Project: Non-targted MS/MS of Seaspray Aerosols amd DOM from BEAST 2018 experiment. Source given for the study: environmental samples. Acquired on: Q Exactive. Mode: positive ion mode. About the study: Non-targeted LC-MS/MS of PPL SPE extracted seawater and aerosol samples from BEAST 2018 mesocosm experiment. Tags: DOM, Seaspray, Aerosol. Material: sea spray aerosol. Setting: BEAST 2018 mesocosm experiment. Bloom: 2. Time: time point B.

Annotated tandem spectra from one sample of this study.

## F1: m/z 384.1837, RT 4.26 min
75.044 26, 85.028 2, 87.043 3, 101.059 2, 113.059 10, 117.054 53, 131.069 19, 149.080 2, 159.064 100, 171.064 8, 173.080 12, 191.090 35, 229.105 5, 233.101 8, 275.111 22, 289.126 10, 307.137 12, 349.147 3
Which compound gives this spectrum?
Likely formula C15H26O10 ([M+NH4]+, ion C15H30NO10+). Likely class: Glycerolipids. Confidence 0.99.
Annotated peaks: 307.137 = C13H23O8+ (loss of C2H7NO2) | 289.126 = C13H21O7+ (loss of C2H9NO3) | 275.111 = C12H19O7+ | 233.101 = C10H17O6+ | 191.090 = C8H15O5+ | 173.080 = C8H13O4+ | 171.064 = C8H11O4+ | 159.064 = C7H11O4+ | 131.069 = C6H11O3+ | 117.054 = C5H9O3+ | 113.059 = C6H9O2+ | 75.044 = C3H7O2+
Candidates for C15H26O10 [M+NH4]+, with the chance of each: CC(=O)OCC(COCC(COCC(O)CO)OC(C)=O)OC(C)=O (in silico) (0.07) | CC(=O)OCC(O)COCC(COCC(O)COC(C)=O)OC(C)=O (0.05) | other (0.88)

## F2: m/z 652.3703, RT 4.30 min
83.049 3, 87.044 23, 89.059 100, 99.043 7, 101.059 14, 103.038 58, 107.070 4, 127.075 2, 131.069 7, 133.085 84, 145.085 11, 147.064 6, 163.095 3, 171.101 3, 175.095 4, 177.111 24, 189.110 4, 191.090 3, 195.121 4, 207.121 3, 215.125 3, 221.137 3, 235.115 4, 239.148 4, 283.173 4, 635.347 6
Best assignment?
Likely formula C27H54O16 ([M+NH4]+, ion C27H58NO16+). Confidence 0.98.
Annotated peaks: 283.173 = C12H27O7+ | 189.110 = C9H17O4+ | 177.111 = C8H17O4+ | 147.064 = C6H11O4+ | 145.085 = C7H13O3+ | 133.085 = C6H13O3+ | 131.069 = C6H11O3+ | 103.038 = C4H7O3+ | 101.059 = C5H9O2+ | 99.043 = C5H7O2+ | 89.059 = C4H9O2+ | 87.044 = C4H7O2+

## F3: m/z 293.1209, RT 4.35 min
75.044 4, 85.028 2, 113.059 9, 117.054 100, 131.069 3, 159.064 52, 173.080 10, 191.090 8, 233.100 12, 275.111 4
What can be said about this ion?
Likely formula C12H20O8 ([M+H]+, ion C12H21O8+). Likely class: Glycerolipids. Confidence 1.00.
Annotated peaks: 275.111 = C12H19O7+ (loss of H2O) | 233.100 = C10H17O6+ (loss of C2H4O2) | 191.090 = C8H15O5+ | 173.080 = C8H13O4+ | 159.064 = C7H11O4+ | 117.054 = C5H9O3+ | 113.059 = C6H9O2+ | 75.044 = C3H7O2+
Candidates for C12H20O8 [M+H]+, with the chance of each: [3-(2,3-diacetyloxypropoxy)-2-hydroxypropyl] acetate, CC(=O)OCC(O)COCC(COC(C)=O)OC(C)=O (0.18) | CC(=O)OCC(COCC(CO)OC(C)=O)OC(C)=O (0.15) | [2-(2,3-diacetyloxypropoxy)-3-hydroxypropyl] acetate, CC(=O)OCC(CO)OCC(COC(C)=O)OC(C)=O (0.10) | other (0.57)

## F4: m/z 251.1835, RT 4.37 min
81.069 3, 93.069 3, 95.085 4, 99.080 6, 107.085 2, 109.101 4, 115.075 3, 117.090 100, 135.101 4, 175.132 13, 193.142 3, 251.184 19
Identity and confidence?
Likely formula C12H26O5 ([M+H]+, ion C12H27O5+). Likely class: Organooxygen compounds. Confidence 0.98.
Annotated peaks: 251.184 = C12H27O5+ (precursor) | 175.132 = C9H19O3+ (loss of C3H8O2) | 117.090 = C6H13O2+ | 109.101 = C8H13+ | 99.080 = C6H11O+ | 95.085 = C7H11+
Candidates for C12H26O5 [M+H]+, with the chance of each: CC(O)COCC(C)OC(C)COCC(C)O (0.29) | Tetrapropylene glycol, CC(O)COC(C)COC(C)COC(C)CO (0.18) | CC(O)COC(C)COCC(C)OCC(C)O (0.17) | 1-[2-[2-(2-hydroxypropoxy)propoxy]propoxy]propan-2-ol, CC(O)COCC(C)OCC(C)OCC(C)O (0.09) | 3-[3-[3-(3-hydroxypropoxy)propoxy]propoxy]propan-1-ol, OCCCOCCCOCCCOCCCO (0.09) | other (0.18)

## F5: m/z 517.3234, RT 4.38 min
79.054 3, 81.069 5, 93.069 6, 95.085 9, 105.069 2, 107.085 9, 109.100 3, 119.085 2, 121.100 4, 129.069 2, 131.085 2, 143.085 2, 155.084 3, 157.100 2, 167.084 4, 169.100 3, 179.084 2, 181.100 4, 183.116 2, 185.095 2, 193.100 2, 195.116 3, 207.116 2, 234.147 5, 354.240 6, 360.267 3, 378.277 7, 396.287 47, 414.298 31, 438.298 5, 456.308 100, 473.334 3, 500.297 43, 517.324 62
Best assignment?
The ion is C29H45N2O6+. Confidence 0.99.
Annotated peaks: 517.324 = C29H45N2O6+ (precursor) | 500.297 = C29H42NO6+ (loss of NH3) | 456.308 = C28H42NO4+ (loss of CH3NO2) | 438.298 = C28H40NO3+ (loss of CH5NO3) | 414.298 = C26H40NO3+ | 396.287 = C26H38NO2+ | 378.277 = C26H36NO+ | 354.240 = C23H32NO2+ | 234.147 = C14H20NO2+ | 181.100 = C14H13+ | 107.085 = C8H11+ | 95.085 = C7H11+ | 93.069 = C7H9+ | 81.069 = C6H9+

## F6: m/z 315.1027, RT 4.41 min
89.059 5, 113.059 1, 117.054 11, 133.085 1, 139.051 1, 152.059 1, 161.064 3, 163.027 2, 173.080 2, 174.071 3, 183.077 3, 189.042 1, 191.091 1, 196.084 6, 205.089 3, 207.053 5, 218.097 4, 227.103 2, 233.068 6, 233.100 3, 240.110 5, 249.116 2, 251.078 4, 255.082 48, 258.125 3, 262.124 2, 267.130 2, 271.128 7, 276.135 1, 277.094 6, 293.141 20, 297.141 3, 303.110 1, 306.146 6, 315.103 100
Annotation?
Likely formula C12H20O8 ([M+Na]+, ion C12H20NaO8+). Confidence 1.00.
Annotated peaks: 315.103 = C12H20NaO8+ (precursor) | 255.082 = C10H16NaO6+ (loss of C2H4O2) | 233.100 = C10H17O6+ (loss of C2H3NaO2) | 173.080 = C8H13O4+ | 117.054 = C5H9O3+ | 89.059 = C4H9O2+
Candidates for C12H20O8 [M+Na]+, with the chance of each: [3-(2,3-diacetyloxypropoxy)-2-hydroxypropyl] acetate, CC(=O)OCC(O)COCC(COC(C)=O)OC(C)=O (0.10) | CC(=O)OCC(COCC(CO)OC(C)=O)OC(C)=O (0.05) | other (0.85)

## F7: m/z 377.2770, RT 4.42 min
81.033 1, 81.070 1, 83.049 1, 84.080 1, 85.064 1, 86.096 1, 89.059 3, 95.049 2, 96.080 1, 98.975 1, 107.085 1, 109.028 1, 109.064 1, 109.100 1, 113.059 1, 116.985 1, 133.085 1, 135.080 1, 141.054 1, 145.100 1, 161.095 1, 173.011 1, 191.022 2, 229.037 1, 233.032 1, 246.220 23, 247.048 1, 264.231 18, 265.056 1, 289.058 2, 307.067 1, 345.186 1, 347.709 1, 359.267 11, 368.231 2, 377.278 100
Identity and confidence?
The ion is C22H37N2O3+. Confidence 1.00.
Annotated peaks: 377.278 = C22H37N2O3+ (precursor) | 359.267 = C22H35N2O2+ (loss of H2O) | 264.231 = C17H30NO+ | 246.220 = C17H28N+ | 141.054 = C7H9O3+ | 109.100 = C8H13+ | 109.028 = C6H5O2+ | 95.049 = C6H7O+ | 85.064 = C5H9O+ | 84.080 = C5H10N+ | 83.049 = C5H7O+ | 81.070 = C6H9+

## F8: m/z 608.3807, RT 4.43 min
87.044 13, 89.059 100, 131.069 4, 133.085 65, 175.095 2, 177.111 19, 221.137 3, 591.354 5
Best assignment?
Level 3: C26H54O14 | [M+NH4]+ | HO-PEG13-OH or isomer | OCCOCCOCCOCCOCCOCCOCCOCCOCCOCCOCCOCCOCCO.
Annotated peaks: 591.354 = C26H55O14+ (loss of NH3) | 221.137 = C10H21O5+ | 177.111 = C8H17O4+ | 133.085 = C6H13O3+ | 89.059 = C4H9O2+ | 87.044 = C4H7O2+

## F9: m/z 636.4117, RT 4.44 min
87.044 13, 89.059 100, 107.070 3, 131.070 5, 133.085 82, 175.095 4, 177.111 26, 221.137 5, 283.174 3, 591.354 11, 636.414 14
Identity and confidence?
Likely formula C28H58O14 ([M+NH4]+, ion C28H62NO14+). Confidence 0.94.
Annotated peaks: 636.414 = C28H62NO14+ (precursor) | 591.354 = C26H55O14+ (loss of C2H7N) | 221.137 = C10H21O5+ | 177.111 = C8H17O4+ | 133.085 = C6H13O3+ | 131.070 = C6H11O3+ | 89.059 = C4H9O2+ | 87.044 = C4H7O2+
Candidates for C28H58O14 [M+NH4]+, with the chance of each: CCOCCOCCOCCOCCOCCOCCOCCOCCOCCOCCOCCOCCOCCO (0.19) | OCCOCCOCCOCCOCCOCCOCCCCOCCOCCOCCOCCOCCOCCO (in silico) (0.13) | other (0.68)

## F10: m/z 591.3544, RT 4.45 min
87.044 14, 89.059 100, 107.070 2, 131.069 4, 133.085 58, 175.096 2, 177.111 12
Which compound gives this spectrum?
C26H54O14, seen as [M+H]+. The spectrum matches HO-PEG13-OH, OCCOCCOCCOCCOCCOCCOCCOCCOCCOCCOCCOCCOCCO (MSI level 2).
Annotated peaks: 177.111 = C8H17O4+ | 175.096 = C8H15O4+ | 133.085 = C6H13O3+ | 131.069 = C6H11O3+ | 89.059 = C4H9O2+ | 87.044 = C4H7O2+

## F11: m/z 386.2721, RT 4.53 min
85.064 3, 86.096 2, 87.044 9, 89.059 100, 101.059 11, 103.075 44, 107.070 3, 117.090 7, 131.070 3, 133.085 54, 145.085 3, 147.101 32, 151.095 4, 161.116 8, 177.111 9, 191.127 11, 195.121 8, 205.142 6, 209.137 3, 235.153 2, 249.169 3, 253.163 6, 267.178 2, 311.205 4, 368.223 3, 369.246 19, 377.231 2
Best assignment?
Likely formula C17H36O8 ([M+NH4]+, ion C17H40NO8+). Confidence 0.95.
Annotated peaks: 369.246 = C17H37O8+ (loss of NH3) | 311.205 = C14H31O7+ (loss of C3H9NO) | 253.163 = C11H25O6+ | 205.142 = C10H21O4+ | 195.121 = C8H19O5+ | 191.127 = C9H19O4+ | 177.111 = C8H17O4+ | 161.116 = C8H17O3+ | 151.095 = C6H15O4+ | 147.101 = C7H15O3+ | 133.085 = C6H13O3+ | 117.090 = C6H13O2+ | 103.075 = C5H11O2+ | 101.059 = C5H9O2+ | 89.059 = C4H9O2+ | 87.044 = C4H7O2+

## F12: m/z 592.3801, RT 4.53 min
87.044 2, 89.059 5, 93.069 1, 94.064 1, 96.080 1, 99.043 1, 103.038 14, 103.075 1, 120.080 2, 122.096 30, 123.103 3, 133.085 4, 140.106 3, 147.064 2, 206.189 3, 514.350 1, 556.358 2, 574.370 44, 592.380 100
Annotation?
The ion is C33H54NO8+. Confidence 0.94.
Annotated peaks: 592.380 = C33H54NO8+ (precursor) | 574.370 = C33H52NO7+ (loss of H2O) | 206.189 = C14H24N+ | 147.064 = C6H11O4+ | 140.106 = C8H14NO+ | 122.096 = C8H12N+ | 120.080 = C8H10N+ | 103.038 = C4H7O3+ | 87.044 = C4H7O2+

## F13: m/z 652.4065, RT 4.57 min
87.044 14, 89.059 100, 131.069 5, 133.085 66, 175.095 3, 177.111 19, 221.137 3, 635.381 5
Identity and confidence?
[M+NH4]+ of C28H58O15. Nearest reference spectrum HO-PEG14-OH, OCCOCCOCCOCCOCCOCCOCCOCCOCCOCCOCCOCCOCCOCCO; the fit is partial, so an isomer is as likely.
Annotated peaks: 221.137 = C10H21O5+ | 177.111 = C8H17O4+ | 175.095 = C8H15O4+ | 133.085 = C6H13O3+ | 131.069 = C6H11O3+ | 89.059 = C4H9O2+ | 87.044 = C4H7O2+

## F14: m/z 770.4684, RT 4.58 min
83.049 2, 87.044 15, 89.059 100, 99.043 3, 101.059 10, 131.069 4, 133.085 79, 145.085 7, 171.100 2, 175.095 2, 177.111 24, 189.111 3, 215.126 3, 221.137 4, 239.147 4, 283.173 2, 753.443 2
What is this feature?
Likely formula C33H68O18 ([M+NH4]+, ion C33H72NO18+). Confidence 0.90.
Annotated peaks: 221.137 = C10H21O5+ | 177.111 = C8H17O4+ | 145.085 = C7H13O3+ | 133.085 = C6H13O3+ | 131.069 = C6H11O3+ | 101.059 = C5H9O2+ | 89.059 = C4H9O2+ | 87.044 = C4H7O2+
Candidates for C33H68O18 [M+NH4]+, with the chance of each: OCCOCCOCCOCCOCCOCC(COCCOCCOCCOCCOCCO)OCCOCCOCCOCCOCCO (0.13) | other (0.87)

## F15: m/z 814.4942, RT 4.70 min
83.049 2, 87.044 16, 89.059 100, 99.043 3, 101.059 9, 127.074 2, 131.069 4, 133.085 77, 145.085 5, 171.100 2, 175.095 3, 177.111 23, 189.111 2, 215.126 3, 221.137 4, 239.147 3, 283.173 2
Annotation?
Likely formula C35H72O19 ([M+NH4]+, ion C35H76NO19+). Confidence 0.90.
Annotated peaks: 221.137 = C10H21O5+ | 177.111 = C8H17O4+ | 145.085 = C7H13O3+ | 133.085 = C6H13O3+ | 131.069 = C6H11O3+ | 101.059 = C5H9O2+ | 89.059 = C4H9O2+ | 87.044 = C4H7O2+
Candidates for C35H72O19 [M+NH4]+, with the chance of each: OCCOCCOCCOCCOCCOCCOCCOCCOCCOCCOCCOCCOCCOCCOCCOCCOCC(O)CO (in silico) (0.08) | OCCOCCOCCOCCOCC(COCCOCCOCCO)(COCCOCCOCCOCCO)COCCOCCOCCOCCO (0.05) | other (0.87)

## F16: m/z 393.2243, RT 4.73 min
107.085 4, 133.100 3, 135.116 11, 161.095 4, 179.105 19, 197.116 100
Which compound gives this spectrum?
The ion is C22H33O6+. Confidence 1.00.
Annotated peaks: 197.116 = C11H17O3+ | 179.105 = C11H15O2+ | 135.116 = C10H15+

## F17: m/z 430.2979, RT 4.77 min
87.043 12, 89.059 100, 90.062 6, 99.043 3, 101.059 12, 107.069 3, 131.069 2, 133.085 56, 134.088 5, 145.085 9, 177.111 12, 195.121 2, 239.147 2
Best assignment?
Likely formula C19H40O9 ([M+NH4]+, ion C19H44NO9+). Confidence 0.94.
Annotated peaks: 177.111 = C8H17O4+ | 145.085 = C7H13O3+ | 133.085 = C6H13O3+ | 101.059 = C5H9O2+ | 89.059 = C4H9O2+ | 87.043 = C4H7O2+

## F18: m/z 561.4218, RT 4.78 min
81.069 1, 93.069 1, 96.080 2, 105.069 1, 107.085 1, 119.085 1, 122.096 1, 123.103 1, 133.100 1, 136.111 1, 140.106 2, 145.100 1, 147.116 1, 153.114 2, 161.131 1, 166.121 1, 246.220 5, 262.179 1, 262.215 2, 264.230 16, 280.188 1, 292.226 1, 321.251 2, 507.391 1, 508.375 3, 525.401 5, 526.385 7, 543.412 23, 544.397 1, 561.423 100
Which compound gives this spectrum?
The ion is C33H57N2O5+. Confidence 1.00.
Annotated peaks: 561.423 = C33H57N2O5+ (precursor) | 543.412 = C33H55N2O4+ (loss of H2O) | 526.385 = C33H52NO4+ (loss of H2O + NH3) | 525.401 = C33H53N2O3+ (loss of 2 H2O) | 508.375 = C33H50NO3+ (loss of 2 H2O + NH3) | 321.251 = C19H33N2O2+ | 264.230 = C17H30NO+ | 262.215 = C17H28NO+ | 246.220 = C17H28N+ | 166.121 = C10H16NO+ | 140.106 = C8H14NO+ | 133.100 = C10H13+ | 119.085 = C9H11+ | 96.080 = C6H10N+
